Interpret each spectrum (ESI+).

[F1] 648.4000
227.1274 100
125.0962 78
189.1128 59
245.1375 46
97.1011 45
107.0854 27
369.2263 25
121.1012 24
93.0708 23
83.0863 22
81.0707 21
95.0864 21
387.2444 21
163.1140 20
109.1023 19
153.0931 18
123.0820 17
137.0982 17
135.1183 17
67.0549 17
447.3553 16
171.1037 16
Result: C32H58NO12+; most likely C32H54O12 as [M+NH4]+. No structure assigned. (p = 0.92). Retention 284 s.
Assigned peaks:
- m/z 67.0549 C5H7+
- m/z 81.0707 C6H9+
- m/z 83.0863 C6H11+
- m/z 93.0708 C7H9+
- m/z 95.0864 C7H11+
- m/z 97.1011 C7H13+
- m/z 107.0854 C8H11+
- m/z 109.1023 C8H13+
- m/z 121.1012 C9H13+
- m/z 135.1183 C10H15+
- m/z 189.1128 C9H17O4+
- m/z 227.1274 C12H19O4+
- m/z 245.1375 C12H21O5+
- m/z 369.2263 C20H33O6+

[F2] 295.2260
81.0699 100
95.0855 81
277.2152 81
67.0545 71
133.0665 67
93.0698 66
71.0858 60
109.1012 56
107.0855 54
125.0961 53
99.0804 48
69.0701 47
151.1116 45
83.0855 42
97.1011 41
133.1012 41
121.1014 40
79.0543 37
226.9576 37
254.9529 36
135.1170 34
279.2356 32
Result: The ion is C18H31O3+. (p = 1.00). Retention 285 s.
Assigned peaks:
- m/z 67.0545 C5H7+
- m/z 69.0701 C5H9+
- m/z 71.0858 C5H11+
- m/z 79.0543 C6H7+
- m/z 81.0699 C6H9+
- m/z 83.0855 C6H11+
- m/z 93.0698 C7H9+
- m/z 95.0855 C7H11+
- m/z 97.1011 C7H13+
- m/z 99.0804 C6H11O+
- m/z 107.0855 C8H11+
- m/z 109.1012 C8H13+
- m/z 121.1014 C9H13+
- m/z 133.1012 C10H13+
- m/z 135.1170 C10H15+
- m/z 151.1116 C10H15O+
- m/z 277.2152 C18H29O2+ (loss of H2O)

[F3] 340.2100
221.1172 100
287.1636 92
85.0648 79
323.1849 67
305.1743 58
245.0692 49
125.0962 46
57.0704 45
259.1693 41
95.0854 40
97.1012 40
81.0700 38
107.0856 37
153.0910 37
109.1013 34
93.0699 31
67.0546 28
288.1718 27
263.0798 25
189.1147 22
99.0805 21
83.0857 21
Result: The ion is C18H30NO5+. (p = 0.99). Retention 287 s.
Assigned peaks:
- m/z 57.0704 C4H9+
- m/z 67.0546 C5H7+
- m/z 81.0700 C6H9+
- m/z 83.0857 C6H11+
- m/z 85.0648 C5H9O+
- m/z 93.0699 C7H9+
- m/z 95.0854 C7H11+
- m/z 97.1012 C7H13+
- m/z 99.0805 C6H11O+
- m/z 107.0856 C8H11+
- m/z 109.1013 C8H13+
- m/z 153.0910 C9H13O2+
- m/z 221.1172 C13H17O3+
- m/z 259.1693 C17H23O2+ (loss of CH7NO3)
- m/z 287.1636 C18H23O3+ (loss of 2 H2O + NH3)
- m/z 305.1743 C18H25O4+ (loss of H2O + NH3)
- m/z 323.1849 C18H27O5+ (loss of NH3)

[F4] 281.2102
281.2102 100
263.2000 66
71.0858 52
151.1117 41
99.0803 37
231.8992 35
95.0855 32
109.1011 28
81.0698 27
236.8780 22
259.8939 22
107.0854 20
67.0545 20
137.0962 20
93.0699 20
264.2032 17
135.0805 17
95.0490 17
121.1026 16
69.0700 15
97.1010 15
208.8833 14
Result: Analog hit: FA 18:3;O2 | [M+H-H2O]+ | delta -12.0000 | -C. That gives C17H29O3+. The link is tentative. Retention 289 s.
Assigned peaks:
- m/z 67.0545 C5H7+
- m/z 69.0700 C5H9+
- m/z 71.0858 C5H11+
- m/z 81.0698 C6H9+
- m/z 93.0699 C7H9+
- m/z 95.0490 C6H7O+
- m/z 95.0855 C7H11+
- m/z 97.1010 C7H13+
- m/z 99.0803 C6H11O+
- m/z 107.0854 C8H11+
- m/z 109.1011 C8H13+
- m/z 121.1026 C9H13+
- m/z 135.0805 C9H11O+
- m/z 137.0962 C9H13O+
- m/z 151.1117 C10H15O+
- m/z 263.2000 C17H27O2+ (loss of H2O)
- m/z 281.2102 precursor

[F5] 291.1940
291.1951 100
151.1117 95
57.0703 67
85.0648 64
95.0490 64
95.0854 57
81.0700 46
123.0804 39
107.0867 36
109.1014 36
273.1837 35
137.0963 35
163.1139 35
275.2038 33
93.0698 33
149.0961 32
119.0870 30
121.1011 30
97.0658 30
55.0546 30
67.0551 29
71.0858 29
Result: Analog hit: FA 18:3;O2 | [M+H-H2O]+ | delta -2.0157 | -H2. That gives C18H27O3+. The scaffold is a hypothesis. Retention 289 s.
Assigned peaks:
- m/z 55.0546 C4H7+
- m/z 67.0551 C5H7+
- m/z 81.0700 C6H9+
- m/z 85.0648 C5H9O+
- m/z 93.0698 C7H9+
- m/z 95.0490 C6H7O+
- m/z 95.0854 C7H11+
- m/z 97.0658 C6H9O+
- m/z 107.0867 C8H11+
- m/z 109.1014 C8H13+
- m/z 119.0870 C9H11+
- m/z 121.1011 C9H13+
- m/z 137.0963 C9H13O+
- m/z 149.0961 C10H13O+
- m/z 151.1117 C10H15O+
- m/z 273.1837 C18H25O2+ (loss of H2O)
- m/z 291.1951 precursor

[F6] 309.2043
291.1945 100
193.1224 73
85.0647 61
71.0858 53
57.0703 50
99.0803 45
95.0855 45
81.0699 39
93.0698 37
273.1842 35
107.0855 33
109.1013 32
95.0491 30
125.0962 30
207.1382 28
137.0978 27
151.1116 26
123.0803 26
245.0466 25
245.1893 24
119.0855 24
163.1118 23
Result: Tentative composition C18H29O4+. (p = 0.50). Retention 290 s.
Assigned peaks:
- m/z 57.0703 C4H9+
- m/z 71.0858 C5H11+
- m/z 81.0699 C6H9+
- m/z 85.0647 C5H9O+
- m/z 93.0698 C7H9+
- m/z 95.0491 C6H7O+
- m/z 95.0855 C7H11+
- m/z 99.0803 C6H11O+
- m/z 107.0855 C8H11+
- m/z 109.1013 C8H13+
- m/z 119.0855 C9H11+
- m/z 151.1116 C10H15O+
- m/z 163.1118 C11H15O+
- m/z 193.1224 C12H17O2+
- m/z 207.1382 C13H19O2+
- m/z 245.1893 C17H25O+ (loss of CH2O2 + H2O)
- m/z 273.1842 C18H25O2+ (loss of 2 H2O)
- m/z 291.1945 C18H27O3+ (loss of H2O)

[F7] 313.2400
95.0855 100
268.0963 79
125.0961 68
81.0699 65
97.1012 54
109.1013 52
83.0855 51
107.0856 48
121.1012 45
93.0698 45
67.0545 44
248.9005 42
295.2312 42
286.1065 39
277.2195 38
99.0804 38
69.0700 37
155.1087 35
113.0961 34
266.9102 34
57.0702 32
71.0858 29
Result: The ion is C18H33O4+. (p = 0.99). Retention 291 s.
Assigned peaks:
- m/z 57.0702 C4H9+
- m/z 67.0545 C5H7+
- m/z 69.0700 C5H9+
- m/z 71.0858 C5H11+
- m/z 81.0699 C6H9+
- m/z 83.0855 C6H11+
- m/z 93.0698 C7H9+
- m/z 95.0855 C7H11+
- m/z 97.1012 C7H13+
- m/z 99.0804 C6H11O+
- m/z 107.0856 C8H11+
- m/z 109.1013 C8H13+
- m/z 113.0961 C7H13O+
- m/z 121.1012 C9H13+

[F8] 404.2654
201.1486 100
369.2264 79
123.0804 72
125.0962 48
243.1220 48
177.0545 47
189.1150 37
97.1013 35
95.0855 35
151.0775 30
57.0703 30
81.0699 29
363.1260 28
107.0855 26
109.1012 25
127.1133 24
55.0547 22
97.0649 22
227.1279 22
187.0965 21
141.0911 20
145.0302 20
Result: The ion is C20H38NO7+. (p = 0.98). Retention 292 s.
Assigned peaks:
- m/z 55.0547 C4H7+
- m/z 57.0703 C4H9+
- m/z 81.0699 C6H9+
- m/z 95.0855 C7H11+
- m/z 97.0649 C6H9O+
- m/z 97.1013 C7H13+
- m/z 107.0855 C8H11+
- m/z 109.1012 C8H13+
- m/z 141.0911 C8H13O2+
- m/z 177.0545 C10H9O3+
- m/z 187.0965 C9H15O4+
- m/z 201.1486 C11H21O3+
- m/z 227.1279 C12H19O4+
- m/z 243.1220 C12H19O5+
- m/z 369.2264 C20H33O6+ (loss of H2O + NH3)

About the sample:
Source: Homo sapiens
Mass spectrometer: Q Exactive
Preparation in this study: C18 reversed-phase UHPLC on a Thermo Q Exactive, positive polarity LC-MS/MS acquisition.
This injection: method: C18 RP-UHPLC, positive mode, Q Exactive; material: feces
Data set: ONR HumanStudy
